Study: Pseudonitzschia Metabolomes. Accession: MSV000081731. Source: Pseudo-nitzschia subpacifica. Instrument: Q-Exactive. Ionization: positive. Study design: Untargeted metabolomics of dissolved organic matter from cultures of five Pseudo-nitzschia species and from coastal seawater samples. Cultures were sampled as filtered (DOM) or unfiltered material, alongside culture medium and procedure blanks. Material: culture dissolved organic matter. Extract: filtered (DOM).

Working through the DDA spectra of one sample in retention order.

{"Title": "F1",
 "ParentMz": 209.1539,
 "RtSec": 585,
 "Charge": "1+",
 "data": [[81.0702, 1952, "C6H9+"], [93.0700, 2810, "C7H9+"], [95.0856, 2452, "C7H11+"], [107.0857, 10000, "C8H11+"], [109.1013, 7065, "C8H13+"], [121.1013, 4131, "C9H13+"], [123.1170, 5415, "C9H15+"], [125.0963, 2297, "C8H13O+"], [139.1121, 1864, "C9H15O+"], [149.1328, 3611, "C11H17+"], [153.0913, 8843, "C9H13O2+"], [163.1485, 8286, "C12H19+"], [167.1071, 2974, "C10H15O2+"], [209.1539, 7280, "precursor"]]}
Call: The ion is C13H21O2+.

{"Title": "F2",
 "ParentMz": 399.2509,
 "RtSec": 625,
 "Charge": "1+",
 "data": [[83.0857, 2725, "C6H11+"], [98.9842, 1820, "H4O4P+"], [101.0962, 3772, "C6H13O+ (piece *CCOCCCC)"], [124.9999, 642, "C2H6O4P+"], [143.0105, 1743, "C2H8O5P+"], [199.0731, 10000, "C6H16O5P+"], [299.1614, 3496, "C12H28O6P+ (piece *OP(=O)(OCCOCCCC)OCCOCCCC)"], [358.1507, 995], [399.2495, 581, "precursor"]]}
Call: [M+H]+ of Tri(butoxyethyl)phosphate (C18H39O7P); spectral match. CCCCOCCOP(=O)(OCCOCCCC)OCCOCCCC

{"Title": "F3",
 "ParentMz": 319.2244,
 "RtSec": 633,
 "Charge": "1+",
 "data": [[81.0701, 320, "C6H9+"], [95.0856, 823, "C7H11+"], [107.0853, 743, "C8H11+"], [109.1012, 837, "C8H13+"], [123.0806, 1962, "C8H11O+"], [135.1168, 347, "C10H15+"], [147.1169, 387, "C11H15+"], [175.1481, 282, "C13H19+"], [185.1327, 345], [219.0990, 1118, "C11H16NaO3+"], [255.2109, 951], [273.2208, 1017], [301.2162, 1484], [319.2245, 10000, "precursor"]]}
Call: The ion is C18H32NaO3+. Another ion of the same compound would help confirm this.

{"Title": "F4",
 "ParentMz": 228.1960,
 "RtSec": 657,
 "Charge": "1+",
 "data": [[81.0701, 4253, "C6H9+"], [83.0857, 3765, "C6H11+"], [93.0700, 1324, "C7H9+"], [95.0856, 10000, "C7H11+"], [97.1013, 2810, "C7H13+"], [109.1013, 6392, "C8H13+"], [119.0856, 1732, "C9H11+"], [119.9753, 2111], [133.1012, 2600, "C10H13+"], [147.1168, 1399, "C11H15+"], [151.1482, 1328, "C11H19+"], [163.9652, 2542], [175.1485, 6733, "C13H19+"], [193.1590, 3667, "C13H21O+"]]}
Call: The ion is C13H26NO2+.

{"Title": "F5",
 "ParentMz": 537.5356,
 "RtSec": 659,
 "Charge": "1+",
 "data": [[281.2950, 2732, "C18H37N2+"], [282.2789, 10000, "C18H36NO+"], [299.3050, 1660, "C18H39N2O+"], [537.5320, 566, "precursor"]]}
Call: Ion C34H69N2O2+, likely [M+H]+ of C34H68N2O2; structure open.
Ranked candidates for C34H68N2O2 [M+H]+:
N-[2-(hexadecanoylamino)ethyl]hexadecanamide, CCCCCCCCCCCCCCCC(=O)NCCNC(=O)CCCCCCCCCCCCCCC: 0.52
2-hexyl-N-[2-(2-hexyldecanoylamino)ethyl]decanamide, CCCCCCCCC(CCCCCC)C(=O)NCCNC(=O)C(CCCCCC)CCCCCCCC: 0.04
not listed: 0.44

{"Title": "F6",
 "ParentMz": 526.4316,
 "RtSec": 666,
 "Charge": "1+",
 "data": [[85.1013, 1533, "C6H13+"], [89.0598, 10000], [133.0860, 5483], [177.1122, 1526], [327.2017, 1020, "C14H31O8+"], [509.4040, 1130, "C27H57O8+"]]}
Call: Ion C27H60NO8+, likely [M+NH4]+ of C27H56O8; structure open. Class: Organooxygen compounds.
Ranked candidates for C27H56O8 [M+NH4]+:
CCCCCCCCCCCCCOCCOCCOCCOCCOCCOCCOCCO: 0.19
CCCCCCCCCCCC(C)OCCOCCOCCOCCOCCOCCOCCO (in silico): 0.10
not listed: 0.71

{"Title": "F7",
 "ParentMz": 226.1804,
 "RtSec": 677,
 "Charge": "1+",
 "data": [[79.0544, 2074, "C6H7+"], [81.0701, 7793, "C6H9+"], [93.0700, 3577, "C7H9+"], [95.0856, 7451, "C7H11+"], [107.0856, 5786, "C8H11+"], [121.1012, 2510, "C9H13+"], [131.0856, 4800, "C10H11+"], [147.1169, 1877, "C11H15+"], [149.1326, 2405, "C11H17+"], [163.1483, 3254, "C12H19+"], [173.1326, 10000, "C13H17+"], [191.1431, 2524, "C13H19O+"], [209.1538, 2561, "C13H21O2+"], [226.1804, 3518, "precursor"]]}
Call: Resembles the [M+H-H2O]+ spectrum of Brassylic acid (O=C(O)CCCCCCCCCCCC(=O)O, m/z 227.1642); the precursor differs by +HN -O. That gives C13H24NO2+. Reads as O replaced by NH (such as acid to amide). The scaffold is a hypothesis.

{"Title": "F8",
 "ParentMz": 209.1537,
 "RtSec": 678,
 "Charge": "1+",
 "data": [[79.0545, 2505, "C6H7+"], [81.0701, 10000, "C6H9+"], [93.0700, 3459, "C7H9+"], [95.0856, 9878, "C7H11+"], [97.0649, 1936, "C6H9O+"], [107.0856, 4060, "C8H11+"], [109.1012, 1975, "C8H13+"], [114.0914, 2136], [131.0856, 3333, "C10H11+"], [149.0963, 1794, "C10H13O+"], [149.1326, 2395, "C11H17+"], [173.1326, 5688, "C13H17+"], [191.1432, 2261, "C13H19O+"], [209.1539, 6084, "precursor"]]}
Call: The ion is C13H21O2+.

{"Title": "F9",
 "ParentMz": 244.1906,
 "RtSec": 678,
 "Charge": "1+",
 "data": [[81.0701, 10000, "C6H9+"], [83.0857, 5098, "C6H11+"], [93.0700, 4094, "C7H9+"], [95.0856, 7061, "C7H11+"], [97.1013, 4014, "C7H13+"], [107.0856, 5728, "C8H11+"], [121.1012, 4995, "C9H13+"], [131.0857, 3098, "C10H11+"], [133.1012, 6040, "C10H13+"], [163.1483, 8696, "C12H19+"], [173.1326, 5137, "C13H17+"], [181.1588, 4680, "C12H21O+"], [209.1538, 8013, "C13H21O2+"], [226.1806, 7690, "C13H24NO2+"]]}
Call: The ion is C13H26NO3+.

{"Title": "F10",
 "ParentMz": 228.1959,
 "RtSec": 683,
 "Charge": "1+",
 "data": [[81.0701, 3911, "C6H9+"], [83.0857, 3262, "C6H11+"], [95.0856, 10000, "C7H11+"], [97.1013, 2856, "C7H13+"], [109.1013, 6094, "C8H13+"], [111.0806, 1144, "C7H11O+"], [119.0857, 1874, "C9H11+"], [133.1013, 2031, "C10H13+"], [137.0961, 1151], [147.1171, 1353, "C11H15+"], [163.9649, 1156], [175.1484, 7769, "C13H19+"], [193.1590, 3506, "C13H21O+"], [228.1966, 1381, "precursor"]]}
Call: The ion is C13H26NO2+.

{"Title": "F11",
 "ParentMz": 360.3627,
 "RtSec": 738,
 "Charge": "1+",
 "data": [[91.0543, 3591, "C7H7+"], [268.2997, 2169, "C18H38N+"], [360.3631, 10000, "precursor"]]}
Call: Cetalkonium, CCCCCCCCCCCCCCCC[N+](C)(C)Cc1ccccc1 or a close isomer (C25H46N, [M]+).
Ranked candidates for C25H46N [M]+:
Cetalkonium, CCCCCCCCCCCCCCCC[N+](C)(C)Cc1ccccc1: 0.97
not listed: 0.03

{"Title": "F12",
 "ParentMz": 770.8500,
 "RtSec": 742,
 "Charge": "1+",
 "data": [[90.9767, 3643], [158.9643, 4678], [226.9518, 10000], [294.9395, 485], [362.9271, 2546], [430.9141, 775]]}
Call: No confident match or formula.
